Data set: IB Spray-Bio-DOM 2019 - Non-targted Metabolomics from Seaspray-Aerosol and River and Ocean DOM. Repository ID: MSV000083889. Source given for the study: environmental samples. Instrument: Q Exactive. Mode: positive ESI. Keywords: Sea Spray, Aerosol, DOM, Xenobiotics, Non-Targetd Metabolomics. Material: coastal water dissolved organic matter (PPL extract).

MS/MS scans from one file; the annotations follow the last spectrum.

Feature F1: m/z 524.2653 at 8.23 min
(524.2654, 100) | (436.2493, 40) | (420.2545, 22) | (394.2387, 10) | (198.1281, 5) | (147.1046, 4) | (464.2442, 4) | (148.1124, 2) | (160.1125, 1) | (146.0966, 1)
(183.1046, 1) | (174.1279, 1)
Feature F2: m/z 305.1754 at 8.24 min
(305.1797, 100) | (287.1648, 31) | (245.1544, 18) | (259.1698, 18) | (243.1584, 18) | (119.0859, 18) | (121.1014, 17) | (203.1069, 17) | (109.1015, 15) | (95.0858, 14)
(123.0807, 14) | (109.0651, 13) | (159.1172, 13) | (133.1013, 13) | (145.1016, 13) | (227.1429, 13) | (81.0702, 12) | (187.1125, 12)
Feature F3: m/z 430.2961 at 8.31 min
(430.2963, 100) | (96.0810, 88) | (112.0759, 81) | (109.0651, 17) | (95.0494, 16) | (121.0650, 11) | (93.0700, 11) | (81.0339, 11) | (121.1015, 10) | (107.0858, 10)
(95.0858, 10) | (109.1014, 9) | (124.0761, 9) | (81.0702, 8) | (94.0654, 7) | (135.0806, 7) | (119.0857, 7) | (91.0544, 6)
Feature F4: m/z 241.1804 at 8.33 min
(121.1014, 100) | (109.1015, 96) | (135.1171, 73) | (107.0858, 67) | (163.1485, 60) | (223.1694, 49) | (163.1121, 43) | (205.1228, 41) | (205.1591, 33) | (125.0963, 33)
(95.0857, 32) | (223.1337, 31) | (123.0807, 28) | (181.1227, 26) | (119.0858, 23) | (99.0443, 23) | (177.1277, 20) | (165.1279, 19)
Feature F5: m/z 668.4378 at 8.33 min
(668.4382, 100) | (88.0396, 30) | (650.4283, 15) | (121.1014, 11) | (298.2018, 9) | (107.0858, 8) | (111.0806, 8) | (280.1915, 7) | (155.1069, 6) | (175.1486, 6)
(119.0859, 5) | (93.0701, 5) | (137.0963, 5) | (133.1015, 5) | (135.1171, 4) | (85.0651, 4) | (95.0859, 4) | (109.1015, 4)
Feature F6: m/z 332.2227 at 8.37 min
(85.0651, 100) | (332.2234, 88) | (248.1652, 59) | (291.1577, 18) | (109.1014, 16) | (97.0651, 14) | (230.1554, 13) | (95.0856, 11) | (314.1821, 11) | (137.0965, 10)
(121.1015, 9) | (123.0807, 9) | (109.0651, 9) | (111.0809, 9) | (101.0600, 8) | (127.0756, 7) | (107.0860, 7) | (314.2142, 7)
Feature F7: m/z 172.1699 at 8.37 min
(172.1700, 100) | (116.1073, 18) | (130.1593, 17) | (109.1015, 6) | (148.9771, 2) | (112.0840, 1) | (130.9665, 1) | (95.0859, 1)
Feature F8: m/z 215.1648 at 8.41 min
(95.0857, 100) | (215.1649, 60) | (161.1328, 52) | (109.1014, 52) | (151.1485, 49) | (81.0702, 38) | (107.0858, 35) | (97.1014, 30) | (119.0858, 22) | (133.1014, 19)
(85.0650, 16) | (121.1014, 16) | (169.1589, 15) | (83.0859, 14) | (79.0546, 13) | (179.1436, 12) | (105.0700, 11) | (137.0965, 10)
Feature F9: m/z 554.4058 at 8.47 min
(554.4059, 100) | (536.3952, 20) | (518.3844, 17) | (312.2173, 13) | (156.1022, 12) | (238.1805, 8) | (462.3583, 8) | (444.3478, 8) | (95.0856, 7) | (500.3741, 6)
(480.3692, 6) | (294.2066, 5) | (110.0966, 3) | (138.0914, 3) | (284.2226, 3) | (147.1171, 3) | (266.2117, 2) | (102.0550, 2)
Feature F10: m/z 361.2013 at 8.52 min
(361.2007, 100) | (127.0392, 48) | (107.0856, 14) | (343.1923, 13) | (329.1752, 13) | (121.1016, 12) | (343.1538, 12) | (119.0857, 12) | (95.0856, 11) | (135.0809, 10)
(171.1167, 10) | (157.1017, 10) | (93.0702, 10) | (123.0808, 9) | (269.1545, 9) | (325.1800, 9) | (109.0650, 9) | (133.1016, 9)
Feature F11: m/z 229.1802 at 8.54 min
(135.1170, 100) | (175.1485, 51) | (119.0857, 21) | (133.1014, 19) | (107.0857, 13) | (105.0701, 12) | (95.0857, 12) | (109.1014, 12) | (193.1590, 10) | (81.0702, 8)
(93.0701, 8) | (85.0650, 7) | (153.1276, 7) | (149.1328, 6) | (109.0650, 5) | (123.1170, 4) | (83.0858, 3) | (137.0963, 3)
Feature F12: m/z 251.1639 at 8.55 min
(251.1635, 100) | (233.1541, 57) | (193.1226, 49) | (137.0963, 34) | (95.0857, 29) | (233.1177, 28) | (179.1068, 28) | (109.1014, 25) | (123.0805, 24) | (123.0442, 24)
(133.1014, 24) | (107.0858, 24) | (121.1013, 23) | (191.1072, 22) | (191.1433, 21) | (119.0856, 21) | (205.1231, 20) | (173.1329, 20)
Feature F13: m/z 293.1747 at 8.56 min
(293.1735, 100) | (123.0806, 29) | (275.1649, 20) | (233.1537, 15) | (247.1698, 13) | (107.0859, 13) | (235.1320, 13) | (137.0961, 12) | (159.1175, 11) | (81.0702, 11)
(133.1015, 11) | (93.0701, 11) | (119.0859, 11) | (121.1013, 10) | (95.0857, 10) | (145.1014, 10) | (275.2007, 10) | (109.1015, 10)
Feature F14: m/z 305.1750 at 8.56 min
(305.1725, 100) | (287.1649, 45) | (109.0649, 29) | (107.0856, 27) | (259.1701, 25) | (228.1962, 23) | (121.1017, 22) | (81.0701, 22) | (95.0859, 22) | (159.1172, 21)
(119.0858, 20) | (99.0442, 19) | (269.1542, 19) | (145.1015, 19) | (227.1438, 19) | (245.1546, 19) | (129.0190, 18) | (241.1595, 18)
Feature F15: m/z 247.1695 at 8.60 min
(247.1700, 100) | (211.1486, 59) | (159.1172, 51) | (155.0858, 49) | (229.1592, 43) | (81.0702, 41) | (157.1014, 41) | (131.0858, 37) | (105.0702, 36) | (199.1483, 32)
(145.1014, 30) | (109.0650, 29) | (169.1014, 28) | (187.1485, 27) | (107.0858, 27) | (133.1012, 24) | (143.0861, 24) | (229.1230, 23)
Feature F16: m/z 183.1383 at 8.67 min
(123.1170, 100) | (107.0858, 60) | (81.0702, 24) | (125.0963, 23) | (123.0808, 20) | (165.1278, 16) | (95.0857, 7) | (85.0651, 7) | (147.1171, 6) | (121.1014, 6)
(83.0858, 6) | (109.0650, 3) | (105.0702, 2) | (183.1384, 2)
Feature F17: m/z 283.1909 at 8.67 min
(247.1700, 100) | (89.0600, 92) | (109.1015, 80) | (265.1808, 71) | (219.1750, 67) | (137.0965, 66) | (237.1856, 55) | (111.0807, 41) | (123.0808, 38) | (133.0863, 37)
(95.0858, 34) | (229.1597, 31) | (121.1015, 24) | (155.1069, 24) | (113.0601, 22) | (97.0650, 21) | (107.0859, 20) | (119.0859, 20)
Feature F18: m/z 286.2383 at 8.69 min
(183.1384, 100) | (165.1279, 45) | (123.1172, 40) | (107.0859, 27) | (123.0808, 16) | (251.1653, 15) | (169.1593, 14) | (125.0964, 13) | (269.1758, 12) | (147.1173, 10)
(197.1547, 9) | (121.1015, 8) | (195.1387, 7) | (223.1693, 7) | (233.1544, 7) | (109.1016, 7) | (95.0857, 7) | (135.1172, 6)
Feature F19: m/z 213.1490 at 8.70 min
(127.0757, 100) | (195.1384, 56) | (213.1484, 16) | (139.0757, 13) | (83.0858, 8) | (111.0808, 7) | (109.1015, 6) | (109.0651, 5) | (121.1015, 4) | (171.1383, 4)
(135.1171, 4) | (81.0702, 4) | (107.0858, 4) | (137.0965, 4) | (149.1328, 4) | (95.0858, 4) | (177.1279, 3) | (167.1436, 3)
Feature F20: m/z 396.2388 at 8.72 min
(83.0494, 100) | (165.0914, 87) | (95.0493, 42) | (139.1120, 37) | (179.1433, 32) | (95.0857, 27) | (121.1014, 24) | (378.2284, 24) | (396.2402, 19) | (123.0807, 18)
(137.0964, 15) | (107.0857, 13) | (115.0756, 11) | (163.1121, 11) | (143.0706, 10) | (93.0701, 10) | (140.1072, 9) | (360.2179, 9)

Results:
F1 (524.2653): Ion formula probably C30H38NO7+.
Fragment ions: 147.1046 = C10H13N+•; 148.1124 = C10H14N+; 198.1281 = C14H16N+; 394.2387 = C25H32NO3+; 420.2545 = C27H34NO3+; 436.2493 = C27H34NO4+; 464.2442 = C28H34NO5+; 524.2654 = C30H38NO7+ precursor
F2 (305.1754): No confident match or formula.
F3 (430.2961): Composition C26H40NO4+; not identified further.
Fragment ions: 81.0339 = C5H5O+; 81.0702 = C6H9+; 91.0544 = C7H7+; 93.0700 = C7H9+; 94.0654 = C6H8N+; 95.0494 = C6H7O+; 95.0858 = C7H11+; 96.0810 = C6H10N+; 107.0858 = C8H11+; 109.0651 = C7H9O+; 109.1014 = C8H13+; 112.0759 = C6H10NO+; 119.0857 = C9H11+; 121.0650 = C8H9O+; 124.0761 = C7H10NO+; 135.0806 = C9H11O+; 430.2963 = C26H40NO4+ precursor
F4 (241.1804): C14H25O3+; most likely C14H24O3 as [M+H]+. No structure assigned.
Fragment ions: 95.0857 = C7H11+; 99.0443 = C5H7O2+; 107.0858 = C8H11+; 109.1015 = C8H13+; 119.0858 = C9H11+; 125.0963 = C8H13O+; 135.1171 = C10H15+; 163.1121 = C11H15O+; 163.1485 = C12H19+; 165.1279 = C11H17O+; 177.1277 = C12H17O+; 181.1227 = C11H17O2+; 205.1591 = C14H21O+; 223.1694 = C14H23O2+
F5 (668.4378): Composition C36H62NO10+; not identified further.
Fragment ions: 85.0651 = C5H9O+; 88.0396 = C3H6NO2+; 93.0701 = C7H9+; 95.0859 = C7H11+; 107.0858 = C8H11+; 109.1015 = C8H13+; 111.0806 = C7H11O+; 119.0859 = C9H11+; 133.1015 = C10H13+; 135.1171 = C10H15+; 137.0963 = C9H13O+; 155.1069 = C9H15O2+; 175.1486 = C13H19+; 280.1915 = C16H26NO3+; 298.2018 = C16H28NO4+; 650.4283 = C36H60NO9+; 668.4382 = C36H62NO10+ precursor
F6 (332.2227): Composition C20H30NO3+; not identified further.
Fragment ions: 85.0651 = C5H9O+; 95.0856 = C7H11+; 97.0651 = C6H9O+; 101.0600 = C5H9O2+; 107.0860 = C8H11+; 109.0651 = C7H9O+; 109.1014 = C8H13+; 111.0809 = C7H11O+; 127.0756 = C7H11O2+; 137.0965 = C9H13O+; 230.1554 = C15H20NO+; 248.1652 = C15H22NO2+; 332.2234 = C20H30NO3+ precursor
F7 (172.1699): C10H22NO+; most likely C10H21NO as [M+H]+. No structure assigned.
Chance of each structure for C10H21NO [M+H]+: N,N-Dibutylacetamide, CCCCN(CCCC)C(C)=O: 0.14; none of these: 0.86
Fragment ions: 109.1015 = C8H13+; 116.1073 = C6H14NO+; 130.1593 = C8H20N+; 172.1700 = C10H22NO+ precursor
F8 (215.1648): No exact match. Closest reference: 3-Hydroxydecanoic acid, CCCCCCCC(O)CC(=O)O ([M+H]+ 189.1485), shifted by +26.0157 (+C2H2). That gives C12H22O3 ([M+H]+). The formula is firmer than the structure.
Fragment ions: 79.0546 = C6H7+; 81.0702 = C6H9+; 83.0859 = C6H11+; 85.0650 = C5H9O+; 95.0857 = C7H11+; 97.1014 = C7H13+; 105.0700 = C8H9+; 107.0858 = C8H11+; 109.1014 = C8H13+; 119.0858 = C9H11+; 133.1014 = C10H13+; 137.0965 = C9H13O+; 161.1328 = C12H17+; 179.1436 = C12H19O+; 215.1649 = C12H23O3+ precursor
F9 (554.4058): Composition C31H56NO7+; not identified further.
Fragment ions: 95.0856 = C7H11+; 102.0550 = C4H8NO2+; 110.0966 = C7H12N+; 138.0914 = C8H12NO+; 147.1171 = C11H15+; 156.1022 = C8H14NO2+; 238.1805 = C14H24NO2+; 266.2117 = C16H28NO2+; 284.2226 = C16H30NO3+; 294.2066 = C17H28NO3+; 312.2173 = C17H30NO4+; 444.3478 = C28H46NO3+; 462.3583 = C28H48NO4+; 480.3692 = C28H50NO5+; 500.3741 = C31H50NO4+; 518.3844 = C31H52NO5+; 536.3952 = C31H54NO6+; 554.4059 = C31H56NO7+ precursor
F10 (361.2013): Composition C21H29O5+; not identified further.
Fragment ions: 93.0702 = C7H9+; 95.0856 = C7H11+; 107.0856 = C8H11+; 109.0650 = C7H9O+; 119.0857 = C9H11+; 127.0392 = C6H7O3+; 133.1016 = C10H13+; 135.0809 = C9H11O+; 157.1017 = C12H13+; 171.1167 = C13H15+; 269.1545 = C18H21O2+; 325.1800 = C21H25O3+; 329.1752 = C20H25O4+; 361.2007 = C21H29O5+ precursor
F11 (229.1802): Composition C13H25O3+; not identified further.
Fragment ions: 81.0702 = C6H9+; 85.0650 = C5H9O+; 93.0701 = C7H9+; 95.0857 = C7H11+; 105.0701 = C8H9+; 107.0857 = C8H11+; 109.0650 = C7H9O+; 109.1014 = C8H13+; 119.0857 = C9H11+; 123.1170 = C9H15+; 133.1014 = C10H13+; 135.1170 = C10H15+; 149.1328 = C11H17+; 153.1276 = C10H17O+; 175.1485 = C13H19+; 193.1590 = C13H21O+
F12 (251.1639): Composition C15H23O3+; not identified further.
Fragment ions: 95.0857 = C7H11+; 107.0858 = C8H11+; 109.1014 = C8H13+; 119.0856 = C9H11+; 123.0442 = C7H7O2+; 133.1014 = C10H13+; 137.0963 = C9H13O+; 173.1329 = C13H17+; 179.1068 = C11H15O2+; 191.1072 = C12H15O2+; 191.1433 = C13H19O+; 193.1226 = C12H17O2+; 205.1231 = C13H17O2+; 233.1541 = C15H21O2+; 251.1635 = C15H23O3+ precursor
F13 (293.1747): Unknown.
F14 (305.1750): No confident match or formula.
F15 (247.1695): Composition C16H23O2+; not identified further.
Fragment ions: 81.0702 = C6H9+; 105.0702 = C8H9+; 107.0858 = C8H11+; 109.0650 = C7H9O+; 131.0858 = C10H11+; 133.1012 = C10H13+; 143.0861 = C11H11+; 145.1014 = C11H13+; 157.1014 = C12H13+; 159.1172 = C12H15+; 169.1014 = C13H13+; 187.1485 = C14H19+; 199.1483 = C15H19+; 211.1486 = C16H19+; 229.1592 = C16H21O+; 247.1700 = C16H23O2+ precursor
F16 (183.1383): Composition C11H19O2+; not identified further.
Fragment ions: 81.0702 = C6H9+; 83.0858 = C6H11+; 85.0651 = C5H9O+; 95.0857 = C7H11+; 107.0858 = C8H11+; 123.1170 = C9H15+; 125.0963 = C8H13O+; 147.1171 = C11H15+; 165.1278 = C11H17O+; 183.1384 = C11H19O2+ precursor
F17 (283.1909): C16H27O4+; most likely C16H26O4 as [M+H]+. No structure assigned.
Fragment ions: 95.0858 = C7H11+; 97.0650 = C6H9O+; 107.0859 = C8H11+; 109.1015 = C8H13+; 111.0807 = C7H11O+; 113.0601 = C6H9O2+; 119.0859 = C9H11+; 137.0965 = C9H13O+; 155.1069 = C9H15O2+; 219.1750 = C15H23O+; 229.1597 = C16H21O+; 237.1856 = C15H25O2+; 247.1700 = C16H23O2+; 265.1808 = C16H25O3+
F18 (286.2383): Composition C16H32NO3+; not identified further.
Fragment ions: 95.0857 = C7H11+; 107.0859 = C8H11+; 109.1016 = C8H13+; 123.1172 = C9H15+; 125.0964 = C8H13O+; 135.1172 = C10H15+; 147.1173 = C11H15+; 169.1593 = C11H21O+; 183.1384 = C11H19O2+; 197.1547 = C12H21O2+; 223.1693 = C14H23O2+
F19 (213.1490): Composition C12H21O3+; not identified further.
Fragment ions: 81.0702 = C6H9+; 83.0858 = C6H11+; 107.0858 = C8H11+; 109.0651 = C7H9O+; 109.1015 = C8H13+; 111.0808 = C7H11O+; 127.0757 = C7H11O2+; 135.1171 = C10H15+; 139.0757 = C8H11O2+; 171.1383 = C10H19O2+; 195.1384 = C12H19O2+; 213.1484 = C12H21O3+ precursor
F20 (396.2388): Composition C21H34NO6+; not identified further.
Fragment ions: 83.0494 = C5H7O+; 93.0701 = C7H9+; 95.0493 = C6H7O+; 95.0857 = C7H11+; 107.0857 = C8H11+; 115.0756 = C6H11O2+; 137.0964 = C9H13O+; 139.1120 = C9H15O+; 140.1072 = C8H14NO+; 143.0706 = C7H11O3+; 163.1121 = C11H15O+; 165.0914 = C10H13O2+; 179.1433 = C12H19O+; 360.2179 = C21H30NO4+; 378.2284 = C21H32NO5+; 396.2402 = C21H34NO6+ precursor
